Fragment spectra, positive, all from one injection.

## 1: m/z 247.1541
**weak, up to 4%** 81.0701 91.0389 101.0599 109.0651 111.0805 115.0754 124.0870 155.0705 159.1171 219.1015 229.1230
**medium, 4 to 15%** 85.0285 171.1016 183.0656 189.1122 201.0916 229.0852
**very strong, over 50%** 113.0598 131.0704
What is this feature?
Likely formula C12H22O5 ([M+H]+, ion C12H23O5+). Estimated probability 0.90. Elutes at 350 s.
Peaks:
  85.0285 = C4H5O2+ (loss of C8H18O3)
  113.0598 = C6H9O2+ (loss of C6H14O3)
  131.0704 = C6H11O3+ (loss of C6H12O2)
  171.1016 = C9H15O3+ (loss of C3H8O2)
  189.1122 = C9H17O4+ (loss of C3H6O)

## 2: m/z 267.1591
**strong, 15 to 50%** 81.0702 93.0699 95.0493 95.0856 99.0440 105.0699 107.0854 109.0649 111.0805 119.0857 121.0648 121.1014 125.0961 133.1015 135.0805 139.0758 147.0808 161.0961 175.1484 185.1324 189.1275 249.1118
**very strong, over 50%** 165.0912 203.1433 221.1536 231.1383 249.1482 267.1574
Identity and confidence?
Level 3: C15H22O4 | [M+H]+ | CC(C(=O)O)=C1CCC2(C)CCC(O)C(C)C2C1=O or isomer. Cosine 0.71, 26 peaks. Elutes at 350 s.
Peaks:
  81.0702 = C6H9+ (loss of C9H14O4)
  93.0699 = C7H9+ (loss of C8H14O4)
  95.0856 = C7H11+ (loss of C8H12O4)
  105.0699 = C8H9+ (loss of C7H14O4)
  107.0854 = C8H11+ (loss of C7H12O4)
  109.0649 = C7H9O+ (loss of C8H14O3)
  111.0805 = C7H11O+ (loss of C8H12O3)
  119.0857 = C9H11+ (loss of C6H12O4)
  121.0648 = C8H9O+ (loss of C7H14O3)
  121.1014 = C9H13+ (loss of C6H10O4)
  125.0961 = C8H13O+ (loss of C7H10O3)
  133.1015 = C10H13+ (loss of C5H10O4)
  147.0808 = C10H11O+ (loss of C5H12O3)
  161.0961 = C11H13O+ (loss of C4H10O3)
  175.1484 = C13H19+ (loss of C2H4O4)
  185.1324 = C14H17+ (loss of CH6O4)
  189.1275 = C13H17O+ (loss of C2H6O3)
  203.1433 = C14H19O+ (loss of CH2O2 + H2O)
  221.1536 = C14H21O2+ (loss of CH2O2)
  231.1383 = C15H19O2+ (loss of 2 H2O)
  249.1482 = C15H21O3+ (loss of H2O)
  267.1574 = C15H23O4+ precursor

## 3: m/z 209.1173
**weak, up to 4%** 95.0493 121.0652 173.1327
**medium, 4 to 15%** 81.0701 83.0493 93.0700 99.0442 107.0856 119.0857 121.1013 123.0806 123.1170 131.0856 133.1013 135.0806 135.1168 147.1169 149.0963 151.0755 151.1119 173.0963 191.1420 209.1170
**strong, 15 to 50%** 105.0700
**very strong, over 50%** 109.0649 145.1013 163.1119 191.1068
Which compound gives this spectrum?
The ion is C12H17O3+. Estimated probability 1.00. Elutes at 351 s.
Peaks:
  81.0701 = C6H9+ (loss of C6H8O3)
  83.0493 = C5H7O+ (loss of C7H10O2)
  93.0700 = C7H9+ (loss of C5H8O3)
  99.0442 = C5H7O2+ (loss of C7H10O)
  105.0700 = C8H9+ (loss of C4H8O3)
  107.0856 = C8H11+ (loss of C4H6O3)
  109.0649 = C7H9O+ (loss of C5H8O2)
  119.0857 = C9H11+ (loss of C3H6O3)
  121.1013 = C9H13+ (loss of C3H4O3)
  123.0806 = C8H11O+ (loss of C4H6O2)
  123.1170 = C9H15+ (loss of C3H2O3)
  131.0856 = C10H11+ (loss of C2H6O3)
  133.1013 = C10H13+ (loss of C2H4O3)
  135.0806 = C9H11O+ (loss of C3H6O2)
  135.1168 = C10H15+ (loss of C2H2O3)
  145.1013 = C11H13+ (loss of CH2O2 + H2O)
  147.1169 = C11H15+ (loss of CH2O3)
  149.0963 = C10H13O+ (loss of C2H4O2)
  151.0755 = C9H11O2+ (loss of C3H6O)
  151.1119 = C10H15O+ (loss of C2H2O2)
  163.1119 = C11H15O+ (loss of CH2O2)
  173.0963 = C12H13O+ (loss of 2 H2O)
  191.1068 = C12H15O2+ (loss of H2O)
  209.1170 = C12H17O3+ precursor

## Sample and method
Source given for the study: environmental samples
Acquired on: Q Exactive
Setting: coral reef
Material: reef water dissolved organic matter
Title: Moorea2021 Diel PearlJam Recharge
Tags: Coral reefs, DOM
Accession: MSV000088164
